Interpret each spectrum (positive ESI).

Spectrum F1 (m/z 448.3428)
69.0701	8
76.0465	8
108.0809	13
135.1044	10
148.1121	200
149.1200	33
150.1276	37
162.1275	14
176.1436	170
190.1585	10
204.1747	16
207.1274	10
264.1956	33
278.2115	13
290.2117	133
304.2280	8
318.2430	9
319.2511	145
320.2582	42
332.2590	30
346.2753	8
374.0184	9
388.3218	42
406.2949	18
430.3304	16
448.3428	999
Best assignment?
Composition C27H46NO4+; not identified further. RT 495 s.
Peak formulas, by exact mass: 448.3428 precursor; 430.3304 C27H44NO3+; 406.2949 C24H40NO4+; 388.3218 C25H42NO2+; 346.2753 C22H36NO2+; 332.2590 C21H34NO2+; 320.2582 C20H34NO2+; 319.2511 C20H33NO2+•; 318.2430 C20H32NO2+; 304.2280 C19H30NO2+; 290.2117 C18H28NO2+; 278.2115 C17H28NO2+; 264.1956 C16H26NO2+; 204.1747 C14H22N+; 190.1585 C13H20N+; 176.1436 C12H18N+; 162.1275 C11H16N+; 150.1276 C10H16N+; 149.1200 C10H15N+•; 148.1121 C10H14N+; 108.0809 C7H10N+; 69.0701 C5H9+

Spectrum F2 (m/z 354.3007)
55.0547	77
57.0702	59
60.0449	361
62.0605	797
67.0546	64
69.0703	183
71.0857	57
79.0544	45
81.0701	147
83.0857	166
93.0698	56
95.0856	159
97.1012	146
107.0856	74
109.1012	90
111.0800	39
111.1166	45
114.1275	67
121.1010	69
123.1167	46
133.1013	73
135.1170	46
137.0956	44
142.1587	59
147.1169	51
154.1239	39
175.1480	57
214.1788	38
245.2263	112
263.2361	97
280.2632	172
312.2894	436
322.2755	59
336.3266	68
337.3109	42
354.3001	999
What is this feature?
Composition C21H40NO3+; not identified further. Class: Fatty Acyls. RT 496 s.
Peak formulas, by exact mass: 354.3001 precursor; 312.2894 C19H38NO2+; 280.2632 C18H34NO+; 263.2361 C18H31O+; 245.2263 C18H29+; 175.1480 C13H19+; 147.1169 C11H15+; 142.1587 C9H20N+; 137.0956 C9H13O+; 135.1170 C10H15+; 133.1013 C10H13+; 123.1167 C9H15+; 121.1010 C9H13+; 114.1275 C7H16N+; 111.1166 C8H15+; 111.0800 C7H11O+; 109.1012 C8H13+; 107.0856 C8H11+; 97.1012 C7H13+; 95.0856 C7H11+; 93.0698 C7H9+; 83.0857 C6H11+; 81.0701 C6H9+; 79.0544 C6H7+; 71.0857 C5H11+; 69.0703 C5H9+; 67.0546 C5H7+; 62.0605 C2H8NO+; 60.0449 C2H6NO+; 57.0702 C4H9+; 55.0547 C4H7+

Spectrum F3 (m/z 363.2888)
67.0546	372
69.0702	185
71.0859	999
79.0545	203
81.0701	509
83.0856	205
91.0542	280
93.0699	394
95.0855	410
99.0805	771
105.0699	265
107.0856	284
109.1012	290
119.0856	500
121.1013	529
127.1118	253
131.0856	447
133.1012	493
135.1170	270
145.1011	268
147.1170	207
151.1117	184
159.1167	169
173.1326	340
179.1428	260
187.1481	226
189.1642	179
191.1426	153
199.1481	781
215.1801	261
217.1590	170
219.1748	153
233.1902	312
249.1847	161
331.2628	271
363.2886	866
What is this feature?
Tentative composition C23H39O3+. RT 499 s.
Peak formulas, by exact mass: 363.2886 precursor; 331.2628 C22H35O2+; 249.1847 C16H25O2+; 233.1902 C16H25O+; 219.1748 C15H23O+; 217.1590 C15H21O+; 215.1801 C16H23+; 199.1481 C15H19+; 191.1426 C13H19O+; 189.1642 C14H21+; 187.1481 C14H19+; 179.1428 C12H19O+; 173.1326 C13H17+; 159.1167 C12H15+; 151.1117 C10H15O+; 147.1170 C11H15+; 145.1011 C11H13+; 135.1170 C10H15+; 133.1012 C10H13+; 131.0856 C10H11+; 127.1118 C8H15O+; 121.1013 C9H13+; 119.0856 C9H11+; 109.1012 C8H13+; 107.0856 C8H11+; 105.0699 C8H9+; 99.0805 C6H11O+; 95.0855 C7H11+; 93.0699 C7H9+; 91.0542 C7H7+; 83.0856 C6H11+; 81.0701 C6H9+; 79.0545 C6H7+; 71.0859 C5H11+; 69.0702 C5H9+; 67.0546 C5H7+

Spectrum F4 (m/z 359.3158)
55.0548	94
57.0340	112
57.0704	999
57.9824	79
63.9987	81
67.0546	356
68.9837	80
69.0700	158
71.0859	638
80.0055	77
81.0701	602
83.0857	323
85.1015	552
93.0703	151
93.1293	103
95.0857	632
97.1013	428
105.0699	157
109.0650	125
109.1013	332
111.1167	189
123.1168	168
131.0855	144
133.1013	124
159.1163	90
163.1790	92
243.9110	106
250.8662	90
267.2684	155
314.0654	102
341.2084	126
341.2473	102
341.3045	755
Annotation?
[M+H]+ of C21H42O4. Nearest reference: MG 18:0; the fit is partial. Class: monoacylglycerol. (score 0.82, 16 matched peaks). RT 505 s.
Peak formulas, by exact mass: 341.3045 C21H41O3+; 123.1168 C9H15+; 111.1167 C8H15+; 109.1013 C8H13+; 97.1013 C7H13+; 95.0857 C7H11+; 93.0703 C7H9+; 85.1015 C6H13+; 83.0857 C6H11+; 81.0701 C6H9+; 71.0859 C5H11+; 69.0700 C5H9+; 67.0546 C5H7+; 57.0704 C4H9+; 57.0340 C3H5O+; 55.0548 C4H7+

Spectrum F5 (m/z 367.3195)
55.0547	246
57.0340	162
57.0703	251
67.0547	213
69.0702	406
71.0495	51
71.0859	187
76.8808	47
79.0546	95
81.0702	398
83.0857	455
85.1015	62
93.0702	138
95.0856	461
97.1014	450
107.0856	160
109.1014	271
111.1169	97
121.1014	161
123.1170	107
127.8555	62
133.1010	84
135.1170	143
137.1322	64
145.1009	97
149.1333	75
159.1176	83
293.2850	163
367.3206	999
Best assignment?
[M+H-H2O]+ of MG 20:1, C23H44O4. RT 510 s.
Peak formulas, by exact mass: 367.3206 precursor; 293.2850 C20H37O+; 159.1176 C12H15+; 149.1333 C11H17+; 145.1009 C11H13+; 137.1322 C10H17+; 135.1170 C10H15+; 133.1010 C10H13+; 123.1170 C9H15+; 121.1014 C9H13+; 111.1169 C8H15+; 109.1014 C8H13+; 107.0856 C8H11+; 97.1014 C7H13+; 95.0856 C7H11+; 93.0702 C7H9+; 85.1015 C6H13+; 83.0857 C6H11+; 81.0702 C6H9+; 79.0546 C6H7+; 71.0859 C5H11+; 71.0495 C4H7O+; 69.0702 C5H9+; 67.0547 C5H7+; 57.0703 C4H9+; 57.0340 C3H5O+; 55.0547 C4H7+

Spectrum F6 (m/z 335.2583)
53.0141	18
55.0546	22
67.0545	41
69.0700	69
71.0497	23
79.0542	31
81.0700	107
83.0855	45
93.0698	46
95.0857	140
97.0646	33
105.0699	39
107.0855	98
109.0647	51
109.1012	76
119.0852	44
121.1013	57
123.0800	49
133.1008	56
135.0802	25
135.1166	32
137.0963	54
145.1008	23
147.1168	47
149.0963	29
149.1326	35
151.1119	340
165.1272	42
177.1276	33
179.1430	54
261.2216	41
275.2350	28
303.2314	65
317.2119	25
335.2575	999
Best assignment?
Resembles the [M+H]+ spectrum of FA 18:4 (m/z 277.2162); the precursor differs by +C3H6O. 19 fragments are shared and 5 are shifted. So [M+H]+ of C21H34O3. Treat the relationship as a lead only. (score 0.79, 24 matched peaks). RT 511 s.
Peak formulas, by exact mass: 335.2575 precursor; 179.1430 C12H19O+; 177.1276 C12H17O+; 165.1272 C11H17O+; 151.1119 C10H15O+; 149.1326 C11H17+; 149.0963 C10H13O+; 147.1168 C11H15+; 145.1008 C11H13+; 137.0963 C9H13O+; 135.1166 C10H15+; 135.0802 C9H11O+; 133.1008 C10H13+; 123.0800 C8H11O+; 121.1013 C9H13+; 119.0852 C9H11+; 109.1012 C8H13+; 109.0647 C7H9O+; 107.0855 C8H11+; 105.0699 C8H9+; 97.0646 C6H9O+; 95.0857 C7H11+; 93.0698 C7H9+; 83.0855 C6H11+; 81.0700 C6H9+; 79.0542 C6H7+; 71.0497 C4H7O+; 69.0700 C5H9+; 67.0545 C5H7+; 55.0546 C4H7+

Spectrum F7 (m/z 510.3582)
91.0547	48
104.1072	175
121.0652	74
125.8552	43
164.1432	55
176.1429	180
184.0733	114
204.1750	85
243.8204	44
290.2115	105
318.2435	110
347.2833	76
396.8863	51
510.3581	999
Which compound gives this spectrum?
[M+H]+ of LPC 17:0, C25H52NO7P (rule-based lipid annotation). RT 512 s.
Peak formulas, by exact mass: 510.3581 precursor; 347.2833 C22H37NO2+•; 204.1750 C14H22N+; 184.0733 C5H15NO4P+; 176.1429 C12H18N+; 164.1432 C11H18N+; 121.0652 C8H9O+; 104.1072 C5H14NO+; 91.0547 C7H7+

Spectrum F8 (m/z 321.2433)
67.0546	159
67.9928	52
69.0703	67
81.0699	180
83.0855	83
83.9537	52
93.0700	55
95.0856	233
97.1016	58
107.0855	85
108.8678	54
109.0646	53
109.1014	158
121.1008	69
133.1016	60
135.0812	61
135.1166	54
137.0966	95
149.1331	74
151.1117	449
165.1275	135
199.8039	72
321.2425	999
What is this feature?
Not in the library, but it fragments like FA 20:3 offset by +13.9793 = +O -H2. (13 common, 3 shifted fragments) Formula C20H32O3, [M+H]+. The formula is firmer than the structure. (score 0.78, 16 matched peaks). RT 513 s.
Peak formulas, by exact mass: 321.2425 precursor; 165.1275 C11H17O+; 151.1117 C10H15O+; 149.1331 C11H17+; 137.0966 C9H13O+; 135.1166 C10H15+; 135.0812 C9H11O+; 133.1016 C10H13+; 121.1008 C9H13+; 109.1014 C8H13+; 109.0646 C7H9O+; 107.0855 C8H11+; 97.1016 C7H13+; 95.0856 C7H11+; 93.0700 C7H9+; 83.0855 C6H11+; 81.0699 C6H9+; 69.0703 C5H9+; 67.0546 C5H7+

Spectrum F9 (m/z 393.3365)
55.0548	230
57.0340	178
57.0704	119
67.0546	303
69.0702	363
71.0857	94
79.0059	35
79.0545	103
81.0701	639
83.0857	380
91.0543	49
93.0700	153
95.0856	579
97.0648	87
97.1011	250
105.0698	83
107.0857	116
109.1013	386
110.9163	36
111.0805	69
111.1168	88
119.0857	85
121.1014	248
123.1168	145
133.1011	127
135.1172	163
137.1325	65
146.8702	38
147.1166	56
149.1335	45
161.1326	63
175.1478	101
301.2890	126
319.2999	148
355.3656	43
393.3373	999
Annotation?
Composition C25H45O3+; not identified further. Class: Glycerolipids. RT 520 s.
Peak formulas, by exact mass: 393.3373 precursor; 319.2999 C22H39O+; 301.2890 C22H37+; 175.1478 C13H19+; 161.1326 C12H17+; 149.1335 C11H17+; 147.1166 C11H15+; 137.1325 C10H17+; 135.1172 C10H15+; 133.1011 C10H13+; 123.1168 C9H15+; 121.1014 C9H13+; 119.0857 C9H11+; 111.1168 C8H15+; 111.0805 C7H11O+; 109.1013 C8H13+; 107.0857 C8H11+; 105.0698 C8H9+; 97.1011 C7H13+; 97.0648 C6H9O+; 95.0856 C7H11+; 93.0700 C7H9+; 91.0543 C7H7+; 83.0857 C6H11+; 81.0701 C6H9+; 79.0545 C6H7+; 71.0857 C5H11+; 69.0702 C5H9+; 67.0546 C5H7+; 57.0704 C4H9+; 57.0340 C3H5O+; 55.0548 C4H7+

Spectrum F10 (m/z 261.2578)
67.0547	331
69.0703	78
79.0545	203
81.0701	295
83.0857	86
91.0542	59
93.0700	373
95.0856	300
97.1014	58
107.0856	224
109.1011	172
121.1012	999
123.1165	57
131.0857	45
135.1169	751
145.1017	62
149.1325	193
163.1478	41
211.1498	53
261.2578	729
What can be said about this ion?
Composition C19H33+; not identified further. RT 520 s.
Peak formulas, by exact mass: 261.2578 precursor; 163.1478 C12H19+; 149.1325 C11H17+; 135.1169 C10H15+; 123.1165 C9H15+; 121.1012 C9H13+; 109.1011 C8H13+; 107.0856 C8H11+; 97.1014 C7H13+; 95.0856 C7H11+; 93.0700 C7H9+; 91.0542 C7H7+; 83.0857 C6H11+; 81.0701 C6H9+; 79.0545 C6H7+; 69.0703 C5H9+; 67.0547 C5H7+

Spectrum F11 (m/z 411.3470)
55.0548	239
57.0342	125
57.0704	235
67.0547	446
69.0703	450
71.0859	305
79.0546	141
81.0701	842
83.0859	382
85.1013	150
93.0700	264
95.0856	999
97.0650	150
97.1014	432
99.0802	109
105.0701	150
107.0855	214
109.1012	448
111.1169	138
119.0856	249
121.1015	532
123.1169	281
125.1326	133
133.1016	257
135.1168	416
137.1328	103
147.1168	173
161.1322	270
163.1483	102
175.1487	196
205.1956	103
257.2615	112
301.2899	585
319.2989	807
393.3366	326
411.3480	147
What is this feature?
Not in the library, but it fragments like MG 18:1 offset by +54.0470 = +C4H6. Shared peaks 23, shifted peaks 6. Ion C25H47O4+, neutral C25H46O4. The formula is firmer than the structure. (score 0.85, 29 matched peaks). RT 521 s.
Peak formulas, by exact mass: 411.3480 precursor; 393.3366 C25H45O3+; 319.2989 C22H39O+; 301.2899 C22H37+; 205.1956 C15H25+; 175.1487 C13H19+; 163.1483 C12H19+; 161.1322 C12H17+; 147.1168 C11H15+; 137.1328 C10H17+; 135.1168 C10H15+; 133.1016 C10H13+; 125.1326 C9H17+; 123.1169 C9H15+; 121.1015 C9H13+; 111.1169 C8H15+; 109.1012 C8H13+; 107.0855 C8H11+; 99.0802 C6H11O+; 97.1014 C7H13+; 97.0650 C6H9O+; 95.0856 C7H11+; 93.0700 C7H9+; 85.1013 C6H13+; 83.0859 C6H11+; 81.0701 C6H9+; 79.0546 C6H7+; 71.0859 C5H11+; 69.0703 C5H9+; 67.0547 C5H7+; 57.0704 C4H9+; 57.0342 C3H5O+; 55.0548 C4H7+

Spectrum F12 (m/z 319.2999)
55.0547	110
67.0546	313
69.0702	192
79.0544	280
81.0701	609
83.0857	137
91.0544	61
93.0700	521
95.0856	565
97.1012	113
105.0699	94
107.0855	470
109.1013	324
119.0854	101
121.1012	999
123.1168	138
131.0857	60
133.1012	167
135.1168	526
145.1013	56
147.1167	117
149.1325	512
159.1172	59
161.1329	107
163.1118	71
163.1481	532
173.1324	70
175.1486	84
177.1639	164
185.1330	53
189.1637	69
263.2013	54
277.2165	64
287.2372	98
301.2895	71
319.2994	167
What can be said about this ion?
Composition C22H39O+; not identified further. Class: Fatty Acyls. RT 522 s.
Peak formulas, by exact mass: 319.2994 precursor; 301.2895 C22H37+; 189.1637 C14H21+; 177.1639 C13H21+; 175.1486 C13H19+; 173.1324 C13H17+; 163.1481 C12H19+; 163.1118 C11H15O+; 161.1329 C12H17+; 159.1172 C12H15+; 149.1325 C11H17+; 147.1167 C11H15+; 145.1013 C11H13+; 135.1168 C10H15+; 133.1012 C10H13+; 131.0857 C10H11+; 123.1168 C9H15+; 121.1012 C9H13+; 119.0854 C9H11+; 109.1013 C8H13+; 107.0855 C8H11+; 105.0699 C8H9+; 97.1012 C7H13+; 95.0856 C7H11+; 93.0700 C7H9+; 91.0544 C7H7+; 83.0857 C6H11+; 81.0701 C6H9+; 79.0544 C6H7+; 69.0702 C5H9+; 67.0546 C5H7+; 55.0547 C4H7+

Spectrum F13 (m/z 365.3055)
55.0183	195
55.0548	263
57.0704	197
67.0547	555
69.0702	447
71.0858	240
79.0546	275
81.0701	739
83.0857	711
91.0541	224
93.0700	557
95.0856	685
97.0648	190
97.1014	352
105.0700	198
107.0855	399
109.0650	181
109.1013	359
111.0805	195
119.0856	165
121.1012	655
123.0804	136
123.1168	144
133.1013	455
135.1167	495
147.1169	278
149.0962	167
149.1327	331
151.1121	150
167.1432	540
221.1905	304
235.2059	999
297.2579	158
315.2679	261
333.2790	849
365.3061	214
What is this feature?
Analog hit: FA 18:1;O methyl ester | [M+H-H2O]+ | delta +70.0419 | +C4H6O. 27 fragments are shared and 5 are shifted. Ion formula C23H41O3+. The link is tentative. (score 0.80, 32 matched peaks). RT 522 s.
Peak formulas, by exact mass: 365.3061 precursor; 333.2790 C22H37O2+; 315.2679 C22H35O+; 235.2059 C16H27O+; 221.1905 C15H25O+; 167.1432 C11H19O+; 151.1121 C10H15O+; 149.1327 C11H17+; 149.0962 C10H13O+; 147.1169 C11H15+; 135.1167 C10H15+; 133.1013 C10H13+; 123.1168 C9H15+; 121.1012 C9H13+; 119.0856 C9H11+; 111.0805 C7H11O+; 109.1013 C8H13+; 107.0855 C8H11+; 105.0700 C8H9+; 97.1014 C7H13+; 97.0648 C6H9O+; 95.0856 C7H11+; 93.0700 C7H9+; 91.0541 C7H7+; 83.0857 C6H11+; 81.0701 C6H9+; 79.0546 C6H7+; 71.0858 C5H11+; 69.0702 C5H9+; 67.0547 C5H7+; 57.0704 C4H9+; 55.0548 C4H7+

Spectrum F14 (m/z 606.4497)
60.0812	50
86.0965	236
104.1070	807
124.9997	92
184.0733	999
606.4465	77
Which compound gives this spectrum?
[M+H]+ of LPC 24:1, C32H64NO7P (rule-based lipid annotation). The chain is known only by its carbons and double bonds. RT 523 s.
Peak formulas, by exact mass: 606.4465 precursor; 184.0733 C5H15NO4P+; 124.9997 C2H6O4P+; 104.1070 C5H14NO+; 86.0965 C5H12N+; 60.0812 C3H10N+

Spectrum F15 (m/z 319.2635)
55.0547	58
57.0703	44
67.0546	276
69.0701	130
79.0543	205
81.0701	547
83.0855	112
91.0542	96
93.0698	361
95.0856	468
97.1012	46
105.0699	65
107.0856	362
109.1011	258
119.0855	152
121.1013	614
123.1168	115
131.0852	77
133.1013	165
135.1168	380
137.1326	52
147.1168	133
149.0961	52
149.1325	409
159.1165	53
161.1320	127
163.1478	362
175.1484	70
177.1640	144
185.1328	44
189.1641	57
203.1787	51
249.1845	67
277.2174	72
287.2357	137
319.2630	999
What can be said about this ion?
Composition C21H35O2+; not identified further. RT 524 s.
Peak formulas, by exact mass: 319.2630 precursor; 287.2357 C20H31O+; 277.2174 C18H29O2+; 249.1845 C16H25O2+; 203.1787 C15H23+; 189.1641 C14H21+; 177.1640 C13H21+; 175.1484 C13H19+; 163.1478 C12H19+; 161.1320 C12H17+; 159.1165 C12H15+; 149.1325 C11H17+; 149.0961 C10H13O+; 147.1168 C11H15+; 137.1326 C10H17+; 135.1168 C10H15+; 133.1013 C10H13+; 131.0852 C10H11+; 123.1168 C9H15+; 121.1013 C9H13+; 119.0855 C9H11+; 109.1011 C8H13+; 107.0856 C8H11+; 105.0699 C8H9+; 97.1012 C7H13+; 95.0856 C7H11+; 93.0698 C7H9+; 91.0542 C7H7+; 83.0855 C6H11+; 81.0701 C6H9+; 79.0543 C6H7+; 69.0701 C5H9+; 67.0546 C5H7+; 57.0703 C4H9+; 55.0547 C4H7+

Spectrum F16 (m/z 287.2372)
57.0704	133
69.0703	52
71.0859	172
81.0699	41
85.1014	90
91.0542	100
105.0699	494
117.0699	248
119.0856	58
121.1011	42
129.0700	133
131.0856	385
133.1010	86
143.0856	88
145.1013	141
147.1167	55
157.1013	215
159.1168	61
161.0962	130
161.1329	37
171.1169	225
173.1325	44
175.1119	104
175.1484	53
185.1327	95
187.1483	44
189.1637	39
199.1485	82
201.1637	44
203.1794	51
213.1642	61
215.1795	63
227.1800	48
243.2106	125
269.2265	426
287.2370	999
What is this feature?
Composition C20H31O+; not identified further. RT 526 s.
Peak formulas, by exact mass: 287.2370 precursor; 269.2265 C20H29+; 243.2106 C18H27+; 227.1800 C17H23+; 215.1795 C16H23+; 213.1642 C16H21+; 203.1794 C15H23+; 201.1637 C15H21+; 199.1485 C15H19+; 189.1637 C14H21+; 187.1483 C14H19+; 185.1327 C14H17+; 175.1484 C13H19+; 175.1119 C12H15O+; 173.1325 C13H17+; 171.1169 C13H15+; 161.1329 C12H17+; 161.0962 C11H13O+; 159.1168 C12H15+; 157.1013 C12H13+; 147.1167 C11H15+; 145.1013 C11H13+; 143.0856 C11H11+; 133.1010 C10H13+; 131.0856 C10H11+; 129.0700 C10H9+; 121.1011 C9H13+; 119.0856 C9H11+; 117.0699 C9H9+; 105.0699 C8H9+; 91.0542 C7H7+; 85.1014 C6H13+; 81.0699 C6H9+; 71.0859 C5H11+; 69.0703 C5H9+; 57.0704 C4H9+

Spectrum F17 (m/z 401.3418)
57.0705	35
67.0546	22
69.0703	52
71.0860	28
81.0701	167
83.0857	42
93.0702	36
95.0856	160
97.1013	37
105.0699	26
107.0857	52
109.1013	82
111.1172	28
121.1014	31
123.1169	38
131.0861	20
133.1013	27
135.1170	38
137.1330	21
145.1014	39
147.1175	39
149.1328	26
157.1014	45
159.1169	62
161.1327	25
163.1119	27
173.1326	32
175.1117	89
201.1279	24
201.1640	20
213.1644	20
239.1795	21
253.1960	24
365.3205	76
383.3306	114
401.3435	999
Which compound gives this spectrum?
Neutral formula C27H44O2 ([M+H]+); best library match 7-Oxocholesterol, SMILES CC(C)CCCC(C)C1CCC2C3C(=O)C=C4CC(O)CCC4(C)C3CCC12C. Belongs to Steroids and steroid derivatives. RT 531 s.
Peak formulas, by exact mass: 401.3435 precursor; 383.3306 C27H43O+; 365.3205 C27H41+; 213.1644 C16H21+; 201.1279 C14H17O+; 175.1117 C12H15O+; 173.1326 C13H17+; 163.1119 C11H15O+; 159.1169 C12H15+; 157.1014 C12H13+; 149.1328 C11H17+; 147.1175 C11H15+; 145.1014 C11H13+; 135.1170 C10H15+; 133.1013 C10H13+; 131.0861 C10H11+; 123.1169 C9H15+; 121.1014 C9H13+; 109.1013 C8H13+; 107.0857 C8H11+; 105.0699 C8H9+; 95.0856 C7H11+; 93.0702 C7H9+; 83.0857 C6H11+; 81.0701 C6H9+; 69.0703 C5H9+; 67.0546 C5H7+; 57.0705 C4H9+

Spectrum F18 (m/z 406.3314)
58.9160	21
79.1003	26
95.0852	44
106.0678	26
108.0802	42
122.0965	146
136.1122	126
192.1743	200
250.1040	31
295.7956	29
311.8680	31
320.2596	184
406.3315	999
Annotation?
Composition C25H44NO3+; not identified further. RT 533 s.
Peak formulas, by exact mass: 406.3315 precursor; 320.2596 C20H34NO2+; 192.1743 C13H22N+; 136.1122 C9H14N+; 122.0965 C8H12N+; 108.0802 C7H10N+; 95.0852 C7H11+

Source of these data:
Source given for the study: environmental samples
Mass spectrometer: Q Exactive
Method: C18 reversed-phase, positive mode, Q Exactive DDA
Title: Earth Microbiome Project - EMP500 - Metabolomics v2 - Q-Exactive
